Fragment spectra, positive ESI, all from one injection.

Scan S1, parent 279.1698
204.0436|25
166.0861|10 C9H12NO2+
156.0112|12
124.0868|14
122.0712|7
120.0807|34 C8H10N+
108.0443|7 C6H6NO+
94.0287|5 C5H4NO+
86.0965|100 C5H12N+
Result: Ion C15H23N2O3+, likely [M+H]+ of C15H22N2O3; structure open. Retention time: 144 s.
Chance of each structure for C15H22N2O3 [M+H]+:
  H-Ile-Phe, CCC(C)C(N)C(=O)NC(Cc1ccccc1)C(=O)O: 0.16
  H-Leu-Phe-OH, CC(C)CC(N)C(=O)NC(Cc1ccccc1)C(=O)O: 0.12
  other: 0.72

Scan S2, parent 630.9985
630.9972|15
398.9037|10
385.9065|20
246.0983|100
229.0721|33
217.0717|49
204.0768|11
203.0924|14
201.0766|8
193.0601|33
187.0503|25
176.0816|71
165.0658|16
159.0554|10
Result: Unassigned. Retention time: 142 s.

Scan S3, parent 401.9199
401.9195|11 C11H10Br2N5O2+ (precursor)
372.8933|7 C10H7Br2N4O2+ (CH3N lost)
323.0011|6
321.9932|22 C11H9BrN5O2+ (HBr lost)
297.9821|78
279.9960|13 C10H9BrN4O+•
179.0563|12 C7H7N4O2+
153.0770|49 C6H9N4O+
136.0505|100 C6H6N3O+
112.0505|13 C4H6N3O+
94.0288|7 C5H4NO+
86.0349|8
72.0811|6
68.0498|30 C4H6N+
Result: Ion C11H10Br2N5O2+, likely [M+H]+ of C11H9Br2N5O2; structure open. Class: Carboxylic acids and derivatives. Retention time: 174 s.
Chance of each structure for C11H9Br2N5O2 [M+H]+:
  NC1=NC(=O)C(=CC2CNC(=O)c3cc(Br)c(Br)n32)N1 (in silico): 0.16
  other: 0.84

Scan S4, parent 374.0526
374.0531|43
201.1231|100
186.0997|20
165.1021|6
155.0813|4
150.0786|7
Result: No annotation. Retention time: 161 s.

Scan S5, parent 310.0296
139.0977|5 C6H11N4+ (*NCC=Cc1c[nH]c(N)n1)
122.0712|100 C6H8N3+ (*CC=Cc1c[nH]c(N)n1)
110.0712|10 C5H8N3+ (*C=Cc1c[nH]c(N)n1)
80.0496|13 C5H6N+
Result: [M+H]+, C11H12BrN5O, Nc1nc(C=CCNC(=O)c2cc(Br)c[nH]2)c[nH]1, N-[3-(2-amino-1H-imidazol-5-yl)prop-2-enyl]-4-bromo-1H-pyrrole-2-carboxamide [level 2]. Retention time: 132 s.

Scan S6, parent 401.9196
401.9195|44 C11H10Br2N5O2+ (precursor)
384.8936|5 C11H7Br2N4O2+ (NH3 lost)
342.8716|7 C10H5Br2N2O2+ (CH5N3 lost)
323.0013|54 C11H10BrN5O2+•
305.9748|8
293.9733|6
279.9954|100 C10H9BrN4O+•
278.9881|6 C10H8BrN4O+
244.0829|23
227.0563|31
201.0770|43 C10H9N4O+
Result: Ion C11H10Br2N5O2+, likely [M+H]+ of C11H9Br2N5O2; structure open. Retention time: 151 s.
Chance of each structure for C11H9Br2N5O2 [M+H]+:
  Nc1nc(O)c(C2=CCNC(=O)c3[nH]c(Br)c(Br)c32)[nH]1: 0.46
  other: 0.54

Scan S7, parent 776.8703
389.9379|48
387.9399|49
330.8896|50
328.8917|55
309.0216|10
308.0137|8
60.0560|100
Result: Not annotated. Retention time: 133 s.

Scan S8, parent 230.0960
230.0958|14 C9H16N3O2S+ (precursor)
221.1955|6
186.1058|47 C8H16N3S+ (CO2 lost)
127.0323|100 C5H7N2S+
60.0812|32 C3H10N+ protonated trimethylamine
Result: [M+H]+, C9H15N3O2S, C[N+](C)(C)C(Cc1c[nH]c(=S)[nH]1)C(=O)[O-], Ergothioneine [level 2]. Retention time: 172 s.

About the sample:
Source given for the study: environmental samples
Instrument: Q Exactive
Study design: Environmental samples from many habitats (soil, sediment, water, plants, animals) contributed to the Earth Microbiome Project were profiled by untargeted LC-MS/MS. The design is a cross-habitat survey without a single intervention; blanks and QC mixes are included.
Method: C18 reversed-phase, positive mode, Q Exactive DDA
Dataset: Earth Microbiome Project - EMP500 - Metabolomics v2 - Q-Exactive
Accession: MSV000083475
